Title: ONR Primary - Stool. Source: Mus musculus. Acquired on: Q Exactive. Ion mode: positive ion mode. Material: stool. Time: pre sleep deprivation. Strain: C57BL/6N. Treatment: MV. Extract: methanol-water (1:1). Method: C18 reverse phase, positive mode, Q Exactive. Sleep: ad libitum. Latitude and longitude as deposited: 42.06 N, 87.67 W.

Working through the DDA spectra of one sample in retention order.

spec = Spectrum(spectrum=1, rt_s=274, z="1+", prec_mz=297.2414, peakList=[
    (279.2315, 818, "C18H31O2+ (loss of H2O)"),
    (149.1325, 270, "C11H17+"),
    (135.1168, 247, "C10H15+"),
    (133.1010, 509, "C10H13+"),
    (121.1010, 296, "C9H13+"),
    (113.0961, 936, "C7H13O+"),
    (109.1009, 314, "C8H13+"),
    (107.0855, 290, "C8H11+"),
    (95.0855, 581, "C7H11+"),
    (93.0699, 346, "C7H9+"),
    (85.1012, 1000, "C6H13+"),
    (83.0855, 246, "C6H11+"),
    (81.0699, 748, "C6H9+"),
    (67.0546, 659, "C5H7+")
])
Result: Ion formula C18H33O3+; adduct and structure open. Estimated probability 1.00.

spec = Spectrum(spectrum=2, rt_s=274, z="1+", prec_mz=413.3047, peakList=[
    (413.3083, 1000, "C27H41O3+ (precursor)"),
    (255.2121, 248),
    (213.1647, 260),
    (161.1332, 328, "C12H17+"),
    (159.1173, 390, "C12H15+"),
    (147.1173, 266, "C11H15+"),
    (145.1022, 355),
    (133.1017, 246, "C10H13+"),
    (121.1016, 252, "C9H13+"),
    (119.0859, 246, "C9H11+"),
    (109.1015, 311, "C8H13+"),
    (95.0854, 448, "C7H11+"),
    (93.0702, 289, "C7H9+"),
    (81.0703, 339, "C6H9+")
])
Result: Ion formula C27H41O3+; adduct and structure open. Class: Steroids and steroid derivatives. Estimated probability 1.00.
Candidates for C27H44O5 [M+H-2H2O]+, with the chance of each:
  12% CC(=CCCC(C)C1CCC2C3C(O)CC4CC(O)CCC4(C)C3CC(O)C12C)C(=O)O
  88% something else

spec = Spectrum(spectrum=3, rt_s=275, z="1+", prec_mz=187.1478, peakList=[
    (187.1479, 1000, "C14H19+ (precursor)"),
    (159.1165, 240, "C12H15+ (loss of C2H4)"),
    (159.0801, 93),
    (146.0598, 44),
    (145.1011, 510, "C11H13+ (loss of C3H6)"),
    (145.0646, 39),
    (131.0853, 196, "C10H11+ (loss of C4H8)"),
    (123.0805, 45),
    (117.0696, 47, "C9H9+ (loss of C5H10)"),
    (107.0855, 41, "C8H11+ (loss of C6H8)"),
    (105.0697, 45, "C8H9+ (loss of C6H10)"),
    (95.0852, 90, "C7H11+ (loss of C7H8)"),
    (88.0215, 214),
    (81.0700, 101, "C6H9+")
])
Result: Ion formula C14H19+; adduct and structure open. Estimated probability 1.00.

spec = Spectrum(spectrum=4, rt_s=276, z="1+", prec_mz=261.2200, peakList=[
    (261.2206, 1000, "C18H29O+ (precursor)"),
    (243.2110, 366, "C18H27+ (loss of H2O)"),
    (159.1166, 284, "C12H15+"),
    (147.1166, 260, "C11H15+"),
    (145.1006, 304, "C11H13+"),
    (135.1165, 291, "C10H15+"),
    (133.1009, 365, "C10H13+"),
    (131.0855, 285, "C10H11+"),
    (121.1011, 346, "C9H13+"),
    (107.0855, 273, "C8H11+"),
    (105.0696, 354, "C8H9+"),
    (95.0854, 308, "C7H11+"),
    (93.0698, 301, "C7H9+"),
    (81.0699, 276, "C6H9+")
])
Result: Ion formula C18H29O+; adduct and structure open. Estimated probability 1.00.

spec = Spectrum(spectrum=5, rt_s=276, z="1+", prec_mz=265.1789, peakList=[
    (265.1762, 1000),
    (247.1698, 251, "C16H23O2+ (loss of H2O)"),
    (153.0908, 423, "C9H13O2+"),
    (149.0957, 246, "C10H13O+"),
    (139.0753, 800, "C8H11O2+"),
    (119.0856, 199, "C9H11+"),
    (107.0856, 194, "C8H11+"),
    (95.0855, 722, "C7H11+"),
    (93.0698, 288, "C7H9+"),
    (83.0858, 240, "C6H11+"),
    (81.0700, 842, "C6H9+"),
    (79.0543, 242, "C6H7+"),
    (69.0701, 238, "C5H9+"),
    (67.0545, 889, "C5H7+")
])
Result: Ion formula C16H25O3+; adduct and structure open. Estimated probability 1.00.

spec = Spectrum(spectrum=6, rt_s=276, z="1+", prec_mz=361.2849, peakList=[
    (361.2855, 1000, "C22H37N2O2+ (precursor)"),
    (344.2579, 648, "C22H34NO2+ (loss of NH3)"),
    (273.1854, 93, "C18H25O2+ (loss of C4H12N2)"),
    (245.1899, 195, "C17H25O+"),
    (175.0751, 88, "C11H11O2+"),
    (151.0756, 72, "C9H11O2+"),
    (147.0802, 169, "C10H11O+"),
    (123.1165, 72, "C9H15+"),
    (95.0852, 143, "C7H11+"),
    (93.0698, 70, "C7H9+"),
    (81.0700, 316, "C6H9+"),
    (72.0810, 723, "C4H10N+"),
    (69.0699, 147, "C5H9+"),
    (67.0544, 203, "C5H7+")
])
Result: Ion formula C22H37N2O2+; adduct and structure open. Estimated probability 0.99.

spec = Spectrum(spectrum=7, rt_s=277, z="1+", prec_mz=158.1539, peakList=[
    (158.1538, 1000, "C9H20NO+ (precursor)"),
    (131.0852, 10),
    (125.0024, 7),
    (117.9593, 7),
    (117.0698, 8),
    (116.1069, 15),
    (103.0945, 13),
    (102.0912, 460, "C5H12NO+ (loss of C4H8)"),
    (97.0075, 5),
    (57.0703, 128, "C4H9+")
])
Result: Likely formula C9H19NO ([M+H]+, ion C9H20NO+). Estimated probability 0.98.

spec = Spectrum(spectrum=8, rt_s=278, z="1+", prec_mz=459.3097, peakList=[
    (187.1476, 339, "C14H19+"),
    (185.1321, 258, "C14H17+"),
    (173.1323, 368, "C13H17+"),
    (161.1330, 387, "C12H17+"),
    (159.1169, 306, "C12H15+"),
    (149.0960, 1000, "C10H13O+"),
    (147.1167, 260, "C11H15+"),
    (145.1011, 249, "C11H13+"),
    (133.1012, 284, "C10H13+"),
    (107.0855, 313, "C8H11+"),
    (105.0697, 253, "C8H9+"),
    (95.0855, 340, "C7H11+"),
    (93.0698, 288, "C7H9+"),
    (81.0700, 269, "C6H9+")
])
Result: Ion formula C28H43O5+; adduct and structure open. Estimated probability 1.00.

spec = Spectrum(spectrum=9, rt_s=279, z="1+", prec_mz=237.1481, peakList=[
    (237.1472, 1000, "C14H21O3+ (precursor)"),
    (177.1275, 444, "C12H17O+ (loss of C2H4O2)"),
    (173.1319, 291, "C13H17+ (loss of CH2O2 + H2O)"),
    (145.1012, 170, "C11H13+ (loss of C3H8O3)"),
    (135.1170, 151, "C10H15+"),
    (135.0803, 137, "C9H11O+"),
    (131.0854, 130, "C10H11+"),
    (119.0854, 127, "C9H11+"),
    (109.1013, 127, "C8H13+"),
    (105.0698, 125, "C8H9+"),
    (95.0857, 554, "C7H11+"),
    (93.0700, 148, "C7H9+"),
    (81.0699, 367, "C6H9+"),
    (67.0545, 301, "C5H7+")
])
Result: Ion formula C14H21O3+; adduct and structure open. Estimated probability 1.00.

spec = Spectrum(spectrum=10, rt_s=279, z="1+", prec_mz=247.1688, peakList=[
    (247.1692, 1000, "C16H23O2+ (precursor)"),
    (225.0431, 382),
    (201.1637, 419, "C15H21+ (loss of CH2O2)"),
    (187.1474, 354, "C14H19+ (loss of C2H4O2)"),
    (159.1171, 209, "C12H15+ (loss of C4H8O2)"),
    (147.1164, 146, "C11H15+"),
    (145.1016, 199, "C11H13+"),
    (133.1010, 347, "C10H13+"),
    (124.0868, 406),
    (107.0856, 325, "C8H11+"),
    (105.0697, 183, "C8H9+"),
    (95.0858, 160, "C7H11+"),
    (81.0702, 192, "C6H9+"),
    (55.0547, 150, "C4H7+")
])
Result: Ion formula C16H23O2+; adduct and structure open. Estimated probability 1.00.

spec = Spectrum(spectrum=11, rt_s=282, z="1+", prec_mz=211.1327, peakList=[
    (193.1222, 651, "C12H17O2+ (loss of H2O)"),
    (169.1010, 664),
    (147.1170, 678, "C11H15+ (loss of CH2O2 + H2O)"),
    (133.1012, 271, "C10H13+ (loss of C2H6O3)"),
    (119.0855, 340, "C9H11+ (loss of C3H8O3)"),
    (107.0855, 285, "C8H11+"),
    (105.0699, 326, "C8H9+"),
    (95.0855, 869, "C7H11+"),
    (95.0491, 557, "C6H7O+"),
    (91.0541, 325, "C7H7+"),
    (83.0857, 630, "C6H11+"),
    (81.0698, 320, "C6H9+"),
    (81.0335, 1000, "C5H5O+"),
    (67.0545, 584, "C5H7+")
])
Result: Ion formula C12H19O3+; adduct and structure open. Estimated probability 1.00.

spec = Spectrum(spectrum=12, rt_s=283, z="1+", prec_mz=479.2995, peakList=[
    (305.2106, 259, "C19H29O3+"),
    (288.2032, 63),
    (287.1999, 820, "C19H27O2+"),
    (270.1913, 106),
    (269.1896, 1000, "C19H25O+"),
    (251.1792, 339, "C19H23+"),
    (241.1948, 71, "C18H25+"),
    (231.1743, 64, "C16H23O+"),
    (191.1063, 86, "C12H15O2+"),
    (159.1168, 61, "C12H15+"),
    (157.1016, 52, "C12H13+"),
    (147.1166, 86, "C11H15+"),
    (99.0439, 78, "C5H7O2+"),
    (95.0856, 63, "C7H11+")
])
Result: Ion formula C27H43O7+; adduct and structure open. Class: Steroids and steroid derivatives. Estimated probability 0.99.

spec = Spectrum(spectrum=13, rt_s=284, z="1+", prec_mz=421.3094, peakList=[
    (421.3081, 1000, "C29H41O2+ (precursor)"),
    (201.1636, 232, "C15H21+"),
    (199.1478, 318, "C15H19+"),
    (187.1482, 233, "C14H19+"),
    (159.1169, 450, "C12H15+"),
    (147.1169, 252, "C11H15+"),
    (145.1015, 347, "C11H13+"),
    (133.1014, 325, "C10H13+"),
    (123.0552, 252),
    (119.0856, 357, "C9H11+"),
    (109.1011, 263, "C8H13+"),
    (105.0698, 231, "C8H9+"),
    (95.0854, 398, "C7H11+"),
    (81.0698, 347, "C6H9+")
])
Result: Ion formula C29H41O2+; adduct and structure open. Estimated probability 1.00.

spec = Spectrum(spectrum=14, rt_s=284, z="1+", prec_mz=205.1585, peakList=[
    (205.1585, 1000, "C14H21O+ (precursor)"),
    (187.1478, 873, "C14H19+ (loss of H2O)"),
    (177.1640, 275, "C13H21+ (loss of CO)"),
    (161.1326, 395, "C12H17+ (loss of C2H4O)"),
    (159.1169, 805, "C12H15+ (loss of C2H6O)"),
    (145.1008, 914, "C11H13+ (loss of C3H8O)"),
    (133.1009, 419, "C10H13+ (loss of C4H8O)"),
    (131.0857, 689, "C10H11+ (loss of C4H10O)"),
    (121.1010, 318, "C9H13+ (loss of C5H8O)"),
    (119.0856, 378, "C9H11+ (loss of C5H10O)"),
    (107.0853, 339, "C8H11+ (loss of C6H10O)"),
    (105.0698, 648, "C8H9+"),
    (95.0854, 344, "C7H11+"),
    (81.0701, 286, "C6H9+")
])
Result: Ion formula C14H21O+; adduct and structure open. Estimated probability 1.00.

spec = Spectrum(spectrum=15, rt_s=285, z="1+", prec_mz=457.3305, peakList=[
    (457.3331, 672, "C29H45O4+ (precursor)"),
    (219.1742, 883),
    (201.1635, 692, "C15H21+"),
    (189.1635, 557, "C14H21+"),
    (173.1323, 659, "C13H17+"),
    (161.1324, 1000, "C12H17+"),
    (159.1164, 699, "C12H15+"),
    (145.1009, 770, "C11H13+"),
    (133.1011, 681, "C10H13+"),
    (121.1010, 728, "C9H13+"),
    (119.0854, 790, "C9H11+"),
    (109.1011, 702, "C8H13+"),
    (107.0855, 646, "C8H11+"),
    (95.0855, 964, "C7H11+")
])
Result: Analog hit: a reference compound | CC(=CCCC(C)C1CCC2(C)C3=CCC4C(C)(C)C(=O)CCC4(C)C3CCC12C)C(=O)O | [M+H]+ | delta +1.9793 | +O -CH2. Ion C29H45O4+, neutral C29H44O4. The scaffold is a hypothesis.

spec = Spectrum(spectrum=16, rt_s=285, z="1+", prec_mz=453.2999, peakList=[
    (453.2963, 1000, "C29H41O4+ (precursor)"),
    (187.1483, 675, "C14H19+"),
    (185.1328, 441),
    (173.1326, 806, "C13H17+"),
    (159.1168, 706, "C12H15+"),
    (145.1017, 483, "C11H13+"),
    (133.1011, 539, "C10H13+"),
    (121.1013, 583, "C9H13+"),
    (119.0856, 628, "C9H11+"),
    (109.1013, 505, "C8H13+"),
    (107.0854, 833, "C8H11+"),
    (105.0703, 444, "C8H9+"),
    (95.0856, 785, "C7H11+"),
    (81.0702, 500, "C6H9+")
])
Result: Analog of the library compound (CC1(C(=O)O)CCC2(C)CCC3(C)C(=C2C1)CC(=O)C1C2(C)CCC(=O)C(C)(C)C2CCC13C); mass difference -16.0313, -CH4. Formula C29H40O4, [M+H]+. The formula is firmer than the structure.

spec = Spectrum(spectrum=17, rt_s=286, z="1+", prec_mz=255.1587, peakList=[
    (255.1581, 71, "C14H23O4+ (precursor)"),
    (196.1416, 55),
    (195.1377, 1000, "C12H19O2+ (loss of C2H4O2)"),
    (191.1424, 48, "C13H19O+ (loss of CH2O2 + H2O)"),
    (167.1428, 84, "C11H19O+ (loss of C3H4O3)"),
    (151.1480, 109, "C11H19+"),
    (149.1325, 124, "C11H17+"),
    (139.0752, 143, "C8H11O2+"),
    (137.0958, 86, "C9H13O+"),
    (135.0802, 49, "C9H11O+"),
    (125.0958, 49, "C8H13O+"),
    (109.1011, 166, "C8H13+"),
    (95.0854, 58, "C7H11+"),
    (57.0703, 90, "C4H9+")
])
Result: Likely formula C14H22O4 ([M+H]+, ion C14H23O4+). Estimated probability 0.91.

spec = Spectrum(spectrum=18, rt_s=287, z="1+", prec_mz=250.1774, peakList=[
    (250.1769, 1000, "C13H25NNaO2+ (precursor)"),
    (228.1778, 91),
    (189.1270, 86),
    (175.1480, 87, "C13H19+ (loss of H6NNaO2)"),
    (135.1164, 114, "C10H15+"),
    (133.1011, 101, "C10H13+"),
    (121.1011, 94, "C9H13+"),
    (107.0851, 99, "C8H11+"),
    (95.0855, 167, "C7H11+"),
    (93.0697, 115, "C7H9+"),
    (83.8962, 88),
    (81.0700, 297, "C6H9+"),
    (79.0544, 97, "C6H7+"),
    (67.0545, 114, "C5H7+")
])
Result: Ion formula C13H25NNaO2+; adduct and structure open. This ion alone may not settle the call. Estimated probability 0.98.

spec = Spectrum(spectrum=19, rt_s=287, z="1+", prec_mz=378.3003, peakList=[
    (378.3007, 1000, "C23H40NO3+ (precursor)"),
    (269.8110, 31),
    (183.0680, 32),
    (159.1169, 52, "C12H15+"),
    (145.1011, 34, "C11H13+"),
    (109.1013, 54, "C8H13+"),
    (109.0647, 30, "C7H9O+"),
    (105.0696, 63, "C8H9+"),
    (95.0855, 124, "C7H11+"),
    (93.0698, 41, "C7H9+"),
    (84.0806, 34, "C5H10N+"),
    (81.0702, 34, "C6H9+"),
    (77.9935, 25)
])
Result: Ion formula C23H40NO3+; adduct and structure open. Estimated probability 0.99.

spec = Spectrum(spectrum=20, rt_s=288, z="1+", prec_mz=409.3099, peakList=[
    (409.3092, 1000, "C28H41O2+ (precursor)"),
    (391.2992, 275, "C28H39O+ (loss of H2O)"),
    (199.1484, 303, "C15H19+"),
    (175.1477, 316, "C13H19+"),
    (173.1323, 390, "C13H17+"),
    (161.1324, 362, "C12H17+"),
    (159.1168, 438, "C12H15+"),
    (147.1166, 271, "C11H15+"),
    (145.1011, 347, "C11H13+"),
    (121.1012, 340, "C9H13+"),
    (119.0854, 376, "C9H11+"),
    (107.0855, 305, "C8H11+"),
    (95.0857, 453, "C7H11+"),
    (81.0700, 318, "C6H9+")
])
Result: Ion formula C28H41O2+; adduct and structure open. Estimated probability 0.98.
